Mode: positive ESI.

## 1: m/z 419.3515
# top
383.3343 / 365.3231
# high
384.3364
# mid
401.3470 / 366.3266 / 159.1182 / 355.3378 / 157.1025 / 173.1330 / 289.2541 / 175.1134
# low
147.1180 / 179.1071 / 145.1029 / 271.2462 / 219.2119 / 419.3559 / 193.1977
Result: Fragments: 383.3343 C27H43O+, 365.3231 C27H41+. C27H47O3+; most likely C27H46O3 as [M+H]+. No structure assigned. (p = 0.97). RT 13.7 min.

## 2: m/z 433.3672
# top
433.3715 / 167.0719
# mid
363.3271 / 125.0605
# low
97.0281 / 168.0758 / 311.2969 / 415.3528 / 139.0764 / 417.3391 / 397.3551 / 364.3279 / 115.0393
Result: Assigned ions: 363.3271 C24H43O2+, 311.2969 C20H39O2+, 167.0719 C9H11O3+, 125.0605 C7H9O2+, 97.0281 C5H5O2+. Ion formula probably C28H49O3+. (p = 0.55). RT 13.7 min.

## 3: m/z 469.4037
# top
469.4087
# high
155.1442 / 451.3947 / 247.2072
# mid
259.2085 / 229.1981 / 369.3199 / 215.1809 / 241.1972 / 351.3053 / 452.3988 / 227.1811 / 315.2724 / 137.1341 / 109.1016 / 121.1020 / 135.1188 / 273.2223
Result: Ion formula probably C32H53O2+. (p = 0.57). RT 13.7 min.

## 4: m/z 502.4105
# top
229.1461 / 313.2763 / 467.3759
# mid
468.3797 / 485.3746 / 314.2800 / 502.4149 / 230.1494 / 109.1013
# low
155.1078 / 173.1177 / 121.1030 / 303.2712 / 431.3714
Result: Composition C28H56NO6+; not identified further. (p = 1.00). RT 13.8 min.

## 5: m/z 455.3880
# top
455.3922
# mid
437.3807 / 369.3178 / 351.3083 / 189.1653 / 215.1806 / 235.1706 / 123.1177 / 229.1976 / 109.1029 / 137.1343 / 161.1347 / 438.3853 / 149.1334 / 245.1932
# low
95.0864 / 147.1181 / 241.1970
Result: Composition C31H51O2+; not identified further. (p = 0.99). RT 13.8 min.

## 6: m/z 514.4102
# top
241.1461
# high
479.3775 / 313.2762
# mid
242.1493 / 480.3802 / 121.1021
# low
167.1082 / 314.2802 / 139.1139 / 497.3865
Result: Fragments: 479.3775 C29H51O5+, 313.2762 C19H37O3+, 167.1082 C10H15O2+. Composition C29H56NO6+; not identified further. (p = 0.99). RT 13.9 min.

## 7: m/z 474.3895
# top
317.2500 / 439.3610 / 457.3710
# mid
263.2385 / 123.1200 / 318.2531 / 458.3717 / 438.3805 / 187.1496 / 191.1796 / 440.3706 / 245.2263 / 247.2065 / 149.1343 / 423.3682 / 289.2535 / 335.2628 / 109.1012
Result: Fragment formulas: 439.3610 C30H47O2+, 317.2500 C21H33O2+. C30H52NO3+; most likely C30H48O3 as [M+NH4]+. No structure assigned. (p = 0.94). RT 13.9 min.

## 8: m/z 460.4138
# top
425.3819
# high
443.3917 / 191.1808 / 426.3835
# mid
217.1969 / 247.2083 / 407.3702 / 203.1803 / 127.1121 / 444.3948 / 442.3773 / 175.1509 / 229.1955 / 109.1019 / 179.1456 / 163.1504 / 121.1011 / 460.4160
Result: C30H54NO2+; most likely C30H50O2 as [M+NH4]+. No structure assigned. (p = 0.97). RT 14.0 min.

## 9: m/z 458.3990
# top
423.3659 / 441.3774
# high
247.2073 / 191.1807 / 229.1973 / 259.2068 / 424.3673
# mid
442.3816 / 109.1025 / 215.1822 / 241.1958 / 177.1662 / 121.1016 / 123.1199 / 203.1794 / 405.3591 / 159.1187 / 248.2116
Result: Fragments: 423.3659 C30H47O+, 259.2068 C18H27O+, 247.2073 C17H27O+, 229.1973 C17H25+, 191.1807 C14H23+, 109.1025 C8H13+. C30H52NO2+; most likely C30H48O2 as [M+NH4]+. No structure assigned. (p = 0.98). RT 14.0 min.

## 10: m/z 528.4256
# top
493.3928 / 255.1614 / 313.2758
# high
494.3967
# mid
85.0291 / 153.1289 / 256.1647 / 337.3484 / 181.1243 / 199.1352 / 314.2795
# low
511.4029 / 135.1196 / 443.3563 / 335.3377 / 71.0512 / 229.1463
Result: Composition C30H58NO6+; not identified further. Likely class: Glycerolipids. (p = 0.99). RT 14.0 min.

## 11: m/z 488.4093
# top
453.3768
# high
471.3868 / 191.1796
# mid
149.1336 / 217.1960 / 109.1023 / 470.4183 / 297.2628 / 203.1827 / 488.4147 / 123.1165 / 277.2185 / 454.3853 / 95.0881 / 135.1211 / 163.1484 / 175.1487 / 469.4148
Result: Peaks explained: 471.3868 C31H51O3+, 453.3768 C31H49O2+, 191.1796 C14H23+. C31H54NO3+; most likely C31H50O3 as [M+NH4]+. No structure assigned. (p = 0.94). RT 14.1 min.

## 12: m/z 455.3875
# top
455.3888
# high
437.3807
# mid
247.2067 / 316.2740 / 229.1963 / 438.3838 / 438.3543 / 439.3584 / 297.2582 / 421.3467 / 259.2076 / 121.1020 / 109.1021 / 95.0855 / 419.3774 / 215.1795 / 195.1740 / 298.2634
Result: Assigned ions: 437.3807 C31H49O+, 247.2067 C17H27O+. Composition C31H51O2+; not identified further. (p = 0.95). RT 14.3 min.

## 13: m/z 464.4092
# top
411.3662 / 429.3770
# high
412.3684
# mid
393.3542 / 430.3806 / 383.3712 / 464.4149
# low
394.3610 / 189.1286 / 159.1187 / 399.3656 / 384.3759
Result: C29H54NO3+; most likely C29H50O3 as [M+NH4]+. No structure assigned. (p = 0.97). RT 14.4 min.

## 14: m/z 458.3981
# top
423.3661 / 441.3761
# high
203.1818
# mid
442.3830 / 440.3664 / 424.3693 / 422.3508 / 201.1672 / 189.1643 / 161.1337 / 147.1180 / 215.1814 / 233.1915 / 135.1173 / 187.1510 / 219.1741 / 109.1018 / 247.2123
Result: C30H52NO2+; most likely C30H48O2 as [M+NH4]+. No structure assigned. (p = 0.95). RT 14.5 min.

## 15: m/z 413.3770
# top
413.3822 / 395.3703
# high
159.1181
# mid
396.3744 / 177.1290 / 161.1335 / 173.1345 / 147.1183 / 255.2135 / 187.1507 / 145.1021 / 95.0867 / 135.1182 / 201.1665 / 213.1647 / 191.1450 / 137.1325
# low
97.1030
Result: Fragment formulas: 395.3703 C29H47+, 177.1290 C12H17O+. Composition C29H49O+; not identified further. Likely class: Steroids and steroid derivatives. (p = 0.99). RT 14.5 min.

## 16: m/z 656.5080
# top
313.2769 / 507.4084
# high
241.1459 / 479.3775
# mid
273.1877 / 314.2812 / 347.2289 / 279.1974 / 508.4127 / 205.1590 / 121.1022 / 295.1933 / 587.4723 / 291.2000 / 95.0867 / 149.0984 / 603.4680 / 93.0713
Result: Fragments: 507.4084 C31H55O5+, 479.3775 C29H51O5+, 205.1590 C14H21O+, 95.0867 C7H11+, 93.0713 C7H9+. Composition C37H70NO8+; not identified further. (p = 0.99). RT 14.6 min.

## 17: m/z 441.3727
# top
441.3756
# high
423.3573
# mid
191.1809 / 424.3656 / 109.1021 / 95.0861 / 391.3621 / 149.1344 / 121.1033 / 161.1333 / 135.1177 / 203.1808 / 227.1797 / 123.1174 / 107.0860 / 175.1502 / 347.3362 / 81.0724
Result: Assigned ions: 423.3573 C30H47O+, 191.1809 C14H23+. Composition C30H49O2+; not identified further. (p = 0.99). RT 14.6 min.

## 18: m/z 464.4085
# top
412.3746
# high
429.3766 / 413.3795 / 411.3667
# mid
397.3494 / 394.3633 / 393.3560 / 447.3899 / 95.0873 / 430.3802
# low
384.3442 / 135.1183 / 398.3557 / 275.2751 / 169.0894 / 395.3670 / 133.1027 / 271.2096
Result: Composition C29H54NO3+; not identified further. (p = 0.97). RT 15.1 min.

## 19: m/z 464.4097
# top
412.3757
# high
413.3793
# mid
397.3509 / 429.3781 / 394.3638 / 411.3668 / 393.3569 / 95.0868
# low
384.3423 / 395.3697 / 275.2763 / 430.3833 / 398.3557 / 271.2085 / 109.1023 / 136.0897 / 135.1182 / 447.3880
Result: Fragments: 412.3757 C25H50NO3+, 394.3638 C25H48NO2+. Composition C29H54NO3+; not identified further. (p = 0.97). RT 15.1 min.

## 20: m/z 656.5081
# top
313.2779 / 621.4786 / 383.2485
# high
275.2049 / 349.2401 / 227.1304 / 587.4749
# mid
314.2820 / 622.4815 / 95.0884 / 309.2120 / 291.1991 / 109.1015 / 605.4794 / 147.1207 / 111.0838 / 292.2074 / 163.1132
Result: Composition C37H70NO8+; not identified further. (p = 0.91). RT 15.2 min.

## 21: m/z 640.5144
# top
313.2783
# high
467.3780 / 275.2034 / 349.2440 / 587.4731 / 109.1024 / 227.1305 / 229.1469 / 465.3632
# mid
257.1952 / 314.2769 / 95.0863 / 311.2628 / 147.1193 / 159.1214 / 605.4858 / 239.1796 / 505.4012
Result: Composition C37H70NO7+; not identified further. (p = 0.98). RT 15.4 min.

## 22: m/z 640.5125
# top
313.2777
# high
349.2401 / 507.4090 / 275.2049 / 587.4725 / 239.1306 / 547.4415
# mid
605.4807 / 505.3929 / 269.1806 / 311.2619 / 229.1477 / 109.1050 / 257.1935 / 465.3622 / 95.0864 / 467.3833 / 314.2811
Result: Peaks explained: 605.4807 C37H65O6+, 507.4090 C31H55O5+, 95.0864 C7H11+. Composition C37H70NO7+; not identified further. (p = 0.97). RT 15.5 min.

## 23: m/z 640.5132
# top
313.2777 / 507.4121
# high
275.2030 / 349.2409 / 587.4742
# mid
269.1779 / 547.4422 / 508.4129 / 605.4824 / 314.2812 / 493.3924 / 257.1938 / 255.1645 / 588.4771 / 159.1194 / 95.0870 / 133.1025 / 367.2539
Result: Composition C37H70NO7+; not identified further. (p = 0.97). RT 15.6 min.

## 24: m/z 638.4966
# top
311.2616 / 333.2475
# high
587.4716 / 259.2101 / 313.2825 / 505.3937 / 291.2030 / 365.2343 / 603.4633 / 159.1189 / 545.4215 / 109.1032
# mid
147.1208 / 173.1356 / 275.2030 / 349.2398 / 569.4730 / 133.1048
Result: Composition C37H68NO7+; not identified further. (p = 0.91). RT 15.9 min.

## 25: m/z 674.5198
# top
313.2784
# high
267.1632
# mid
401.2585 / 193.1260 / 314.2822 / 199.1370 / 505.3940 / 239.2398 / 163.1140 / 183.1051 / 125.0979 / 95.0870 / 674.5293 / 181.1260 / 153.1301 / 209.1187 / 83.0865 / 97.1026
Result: Composition C37H72NO9+; not identified further. (p = 0.95). RT 16.0 min.

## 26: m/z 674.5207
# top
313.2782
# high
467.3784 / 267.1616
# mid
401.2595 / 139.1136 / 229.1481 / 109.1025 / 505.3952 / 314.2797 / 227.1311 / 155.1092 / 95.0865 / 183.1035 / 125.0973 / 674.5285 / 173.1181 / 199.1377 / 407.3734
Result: Composition C37H72NO9+; not identified further. (p = 0.97). RT 16.3 min.

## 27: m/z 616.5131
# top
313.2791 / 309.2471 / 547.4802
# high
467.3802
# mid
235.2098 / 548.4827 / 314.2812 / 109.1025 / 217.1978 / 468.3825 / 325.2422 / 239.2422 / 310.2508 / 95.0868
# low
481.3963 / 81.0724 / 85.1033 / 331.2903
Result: Composition C35H70NO7+; not identified further. (p = 0.93). RT 16.5 min.

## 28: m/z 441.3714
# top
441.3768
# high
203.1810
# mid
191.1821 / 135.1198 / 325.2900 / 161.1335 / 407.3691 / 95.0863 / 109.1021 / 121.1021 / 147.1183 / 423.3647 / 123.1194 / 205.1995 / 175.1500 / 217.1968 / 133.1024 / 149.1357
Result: Composition C30H49O2+; not identified further. Likely class: Prenol lipids. (p = 1.00). RT 19.1 min.

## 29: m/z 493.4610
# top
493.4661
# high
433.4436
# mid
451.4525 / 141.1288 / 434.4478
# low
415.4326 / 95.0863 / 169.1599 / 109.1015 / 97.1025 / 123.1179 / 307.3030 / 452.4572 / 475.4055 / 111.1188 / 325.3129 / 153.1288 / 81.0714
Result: Assigned ions: 451.4525 C30H59O2+, 433.4436 C30H57O+, 141.1288 C9H17O+. The ion is best explained as C32H61O3+. RT 19.2 min.

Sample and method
Source given for the study: eudicotyledons
Instrument: Maxis II q-TOF
Preparation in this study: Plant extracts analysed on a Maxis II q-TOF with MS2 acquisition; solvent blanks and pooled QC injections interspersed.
Title: Various plant parts
Keywords: Euphorbia, LC-MS
Repository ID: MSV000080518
